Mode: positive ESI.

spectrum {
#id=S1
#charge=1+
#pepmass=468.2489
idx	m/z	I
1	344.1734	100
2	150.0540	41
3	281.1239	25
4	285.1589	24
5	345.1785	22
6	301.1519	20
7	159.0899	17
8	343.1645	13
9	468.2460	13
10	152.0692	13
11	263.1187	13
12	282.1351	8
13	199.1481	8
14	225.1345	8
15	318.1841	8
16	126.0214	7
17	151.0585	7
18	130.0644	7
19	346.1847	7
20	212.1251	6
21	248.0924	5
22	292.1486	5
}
Composition C26H34N3O5+; not identified further. May be an in-source fragment. Retention time: 239 s.
Peak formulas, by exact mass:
130.0644 = C9H8N+
150.0540 = C8H8NO2+
199.1481 = C15H19+
248.0924 = C13H14NO4+
281.1239 = C14H19NO5+•
285.1589 = C17H21N2O2+ (C9H13NO3 lost)
318.1841 = C22H24NO+ (C4H10N2O4 lost)
343.1645 = C19H23N2O4+ (C7H11NO lost)
344.1734 = C19H24N2O4+•
468.2460 = precursor

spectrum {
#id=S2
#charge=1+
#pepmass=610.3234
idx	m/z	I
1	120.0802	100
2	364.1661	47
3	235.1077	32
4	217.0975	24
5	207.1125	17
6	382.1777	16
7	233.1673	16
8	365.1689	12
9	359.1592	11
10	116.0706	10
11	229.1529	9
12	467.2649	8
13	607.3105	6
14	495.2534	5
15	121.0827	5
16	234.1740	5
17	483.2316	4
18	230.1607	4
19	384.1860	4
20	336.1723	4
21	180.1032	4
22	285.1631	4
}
Ion C32H44N5O7+, likely [M+H]+ of C32H43N5O7; structure open. Retention time: 248 s.
Structure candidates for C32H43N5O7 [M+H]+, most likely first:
CC(C)CC(NC(=O)C(Cc1ccccc1)NC(=O)C(CO)NC(=O)C(N)Cc1ccccc1)C(=O)N1CCCC1C(=O)O (in silico) 0.14
CCC(C)C(NC(=O)C(Cc1ccccc1)NC(=O)C(CO)NC(=O)C(N)Cc1ccccc1)C(=O)N1CCCC1C(=O)O (in silico) 0.10
not listed 0.76
Peak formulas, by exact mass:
116.0706 = C5H10NO2+
120.0802 = C8H10N+
207.1125 = C11H15N2O2+
217.0975 = C12H13N2O2+
230.1607 = C9H20N5O2+
235.1077 = C12H15N2O3+
359.1592 = C19H23N2O5+
382.1777 = C23H26O5+•
384.1860 = C16H26N5O6+
467.2649 = C26H35N4O4+ (C6H9NO3 lost)

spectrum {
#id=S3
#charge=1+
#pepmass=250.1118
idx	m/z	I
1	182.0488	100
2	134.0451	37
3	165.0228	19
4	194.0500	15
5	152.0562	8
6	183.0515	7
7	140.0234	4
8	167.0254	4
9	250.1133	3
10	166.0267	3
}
Ion C11H16N5S+, likely [M+H]+ of C11H15N5S; structure open. Class: Imidazopyrimidines. Retention time: 275 s.
Structure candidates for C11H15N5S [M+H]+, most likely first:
N-(3-methylbut-2-enyl)-2-methylsulfanyl-7H-purin-6-amine, CSc1nc(NCC=C(C)C)c2[nH]cnc2n1 0.34
not listed 0.66
Peak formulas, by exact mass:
134.0451 = C5H4N5+ (C6H12S lost)
165.0228 = C6H5N4S+ (C5H11N lost)
182.0488 = C6H8N5S+ (C5H8 lost)
194.0500 = C7H8N5S+ (C4H8 lost)
250.1133 = precursor

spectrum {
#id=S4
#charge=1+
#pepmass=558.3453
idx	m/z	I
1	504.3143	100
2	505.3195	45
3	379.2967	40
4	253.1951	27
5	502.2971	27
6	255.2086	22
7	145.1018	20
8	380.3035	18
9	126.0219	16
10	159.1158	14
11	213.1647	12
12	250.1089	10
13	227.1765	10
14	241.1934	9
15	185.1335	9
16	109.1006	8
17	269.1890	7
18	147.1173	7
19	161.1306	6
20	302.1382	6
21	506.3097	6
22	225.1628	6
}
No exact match. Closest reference: a known compound, CC(CCC(O)C(C)C(=O)NCCS(=O)(=O)O)C1CCC2C3C(O)CC4CC(O)CCC4(C)C3CC(O)C12C ([M+H]+ 574.3408), shifted by -15.9949 (-O). Likely C29H51NO7S, observed as [M+H]+. The formula is firmer than the structure. Retention time: 313 s.
Peak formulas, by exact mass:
126.0219 = C2H8NO3S+
145.1018 = C11H13+
147.1173 = C11H15+
159.1158 = C12H15+
225.1628 = C17H21+
241.1934 = C18H25+
250.1089 = C10H20NO4S+
253.1951 = C19H25+
379.2967 = C27H39O+ (C2H13NO6S lost)
504.3143 = C29H46NO4S+ (3 H2O lost)

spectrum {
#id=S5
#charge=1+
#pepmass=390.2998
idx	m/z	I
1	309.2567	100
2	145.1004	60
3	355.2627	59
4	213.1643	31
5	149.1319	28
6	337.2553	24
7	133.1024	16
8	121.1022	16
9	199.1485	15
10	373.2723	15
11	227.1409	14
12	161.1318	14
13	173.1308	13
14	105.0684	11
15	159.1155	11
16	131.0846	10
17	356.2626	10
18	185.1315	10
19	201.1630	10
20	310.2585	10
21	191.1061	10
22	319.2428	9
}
Composition C24H40NO3+; not identified further. Retention time: 314 s.
Structure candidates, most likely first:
CC(CCC(=O)O)C1CCC2C3=CCC4CCCCC4(C)C3CC(=O)C21C as [M+NH4]+ (in silico) 0.07
CC(CCC(=O)O)C1CCC2C3CCC4CC(N)CCC4(C)C3CC(=O)C12C as [M+H]+ (in silico) 0.03
not listed 0.90
Peak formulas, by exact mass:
131.0846 = C10H11+
145.1004 = C11H13+
149.1319 = C11H17+
159.1155 = C12H15+
161.1318 = C12H17+
185.1315 = C14H17+
191.1061 = C12H15O2+ (C12H25NO lost)
199.1485 = C15H19+ (C9H21NO3 lost)
201.1630 = C15H21+ (C9H19NO3 lost)
213.1643 = C16H21+ (C8H19NO3 lost)
309.2567 = C23H33+ (CH7NO3 lost)
319.2428 = C24H31+ (H9NO3 lost)
355.2627 = C24H35O2+ (H2O + NH3 lost)
373.2723 = C24H37O3+ (NH3 lost)

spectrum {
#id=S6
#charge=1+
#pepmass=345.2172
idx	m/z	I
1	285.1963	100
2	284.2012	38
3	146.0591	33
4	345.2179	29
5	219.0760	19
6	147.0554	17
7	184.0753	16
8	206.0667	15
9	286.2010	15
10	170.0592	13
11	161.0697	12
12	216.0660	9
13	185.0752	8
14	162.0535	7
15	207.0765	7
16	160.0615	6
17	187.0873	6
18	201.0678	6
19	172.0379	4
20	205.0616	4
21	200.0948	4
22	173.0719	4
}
Ion C20H29N2O3+, likely [M+H]+ of C20H28N2O3; structure open. Retention time: 325 s.
Peak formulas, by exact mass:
146.0591 = C9H8NO+ (C11H21NO2 lost)
147.0554 = C8H7N2O+ (C12H22O2 lost)
161.0697 = C9H9N2O+ (C11H20O2 lost)
170.0592 = C11H8NO+ (C9H21NO2 lost)
172.0379 = C10H6NO2+ (C10H23NO lost)
184.0753 = C12H10NO+ (C8H19NO2 lost)
207.0765 = C10H11N2O3+ (C10H18 lost)
216.0660 = C12H10NO3+ (C8H19N lost)
219.0760 = C11H11N2O3+ (C9H18 lost)
284.2012 = C19H26NO+ (CH3NO2 lost)
285.1963 = C18H25N2O+ (C2H4O2 lost)
345.2179 = precursor

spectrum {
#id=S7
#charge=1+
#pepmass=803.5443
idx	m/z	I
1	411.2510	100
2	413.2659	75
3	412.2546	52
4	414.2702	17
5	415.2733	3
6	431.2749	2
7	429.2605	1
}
Composition C48H76NaO8+; not identified further. Class: Steroids and steroid derivatives. Retention time: 348 s.

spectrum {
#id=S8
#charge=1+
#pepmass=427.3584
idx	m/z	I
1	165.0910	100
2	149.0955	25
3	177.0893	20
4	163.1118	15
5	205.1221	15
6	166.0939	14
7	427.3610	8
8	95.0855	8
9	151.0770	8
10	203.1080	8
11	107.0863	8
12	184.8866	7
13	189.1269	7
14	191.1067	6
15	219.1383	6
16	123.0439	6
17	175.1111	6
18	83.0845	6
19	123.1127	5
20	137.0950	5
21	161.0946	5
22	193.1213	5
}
Composition C29H47O2+; not identified further. Class: Prenol lipids. Retention time: 499 s.
Structure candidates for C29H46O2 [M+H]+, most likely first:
CC(C)=CCCC(C)=CCCC(C)CCCC1(C)CCc2c(C)c(O)c(C)c(C)c2O1 0.48
not listed 0.52
Peak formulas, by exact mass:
83.0845 = C6H11+
95.0855 = C7H11+
123.0439 = C7H7O2+
137.0950 = C9H13O+
149.0955 = C10H13O+
163.1118 = C11H15O+
165.0910 = C10H13O2+
175.1111 = C12H15O+
189.1269 = C13H17O+
191.1067 = C12H15O2+
193.1213 = C12H17O2+
205.1221 = C13H17O2+
219.1383 = C14H19O2+
427.3610 = precursor

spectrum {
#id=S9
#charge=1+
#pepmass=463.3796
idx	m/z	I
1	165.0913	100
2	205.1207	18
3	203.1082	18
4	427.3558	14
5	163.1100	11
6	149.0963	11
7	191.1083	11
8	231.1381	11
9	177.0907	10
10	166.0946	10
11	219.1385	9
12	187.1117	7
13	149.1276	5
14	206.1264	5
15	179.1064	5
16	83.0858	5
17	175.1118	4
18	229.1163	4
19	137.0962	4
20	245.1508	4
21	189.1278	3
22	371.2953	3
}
Ion C29H51O4+, likely [M+H]+ of C29H50O4; structure open. Retention time: 500 s.
Structure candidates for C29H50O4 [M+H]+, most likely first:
Cc1c(C)c2c(c(C)c1O)CCC(C)(CCCC(C)CCCC(C)(O)CCCC(C)(C)O)O2 0.22
Cc1c(C)c2c(c(C)c1O)CCC(C)(CCCC(C)CC(O)CC(C)CCCC(C)(C)O)O2 0.05
CC1=C(C)C(=O)C(CCC(C)(O)CCCC(C)CCCC(C)CCCC(C)CO)=C(C)C1=O 0.04
not listed 0.69
Peak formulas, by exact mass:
83.0858 = C6H11+
137.0962 = C9H13O+
149.0963 = C10H13O+
165.0913 = C10H13O2+
175.1118 = C12H15O+
177.0907 = C11H13O2+
179.1064 = C11H15O2+
187.1117 = C13H15O+
205.1207 = C13H17O2+
219.1385 = C14H19O2+
231.1381 = C15H19O2+
427.3558 = C29H47O2+ (2 H2O lost)

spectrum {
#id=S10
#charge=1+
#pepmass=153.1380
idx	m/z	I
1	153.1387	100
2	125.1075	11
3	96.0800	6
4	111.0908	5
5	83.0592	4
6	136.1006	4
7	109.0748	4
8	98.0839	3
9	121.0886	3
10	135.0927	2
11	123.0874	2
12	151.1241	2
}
Composition C9H17N2+; not identified further. Retention time: 727 s.
Peak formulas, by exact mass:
83.0592 = C4H7N2+ (C5H10 lost)
96.0800 = C6H10N+ (C3H7N lost)
109.0748 = C6H9N2+ (C3H8 lost)
111.0908 = C6H11N2+ (C3H6 lost)
121.0886 = C8H11N+•
125.1075 = C7H13N2+ (C2H4 lost)
153.1387 = precursor

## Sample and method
Species: Acinonyx jubatus
Mass spectrometer: maXis
Study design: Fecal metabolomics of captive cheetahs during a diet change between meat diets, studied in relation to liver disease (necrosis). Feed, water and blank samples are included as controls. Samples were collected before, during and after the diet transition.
Health: healthy
Method: C18 positive ESI maXis
Treatment: diet change to new meat diet
Material: feces
Data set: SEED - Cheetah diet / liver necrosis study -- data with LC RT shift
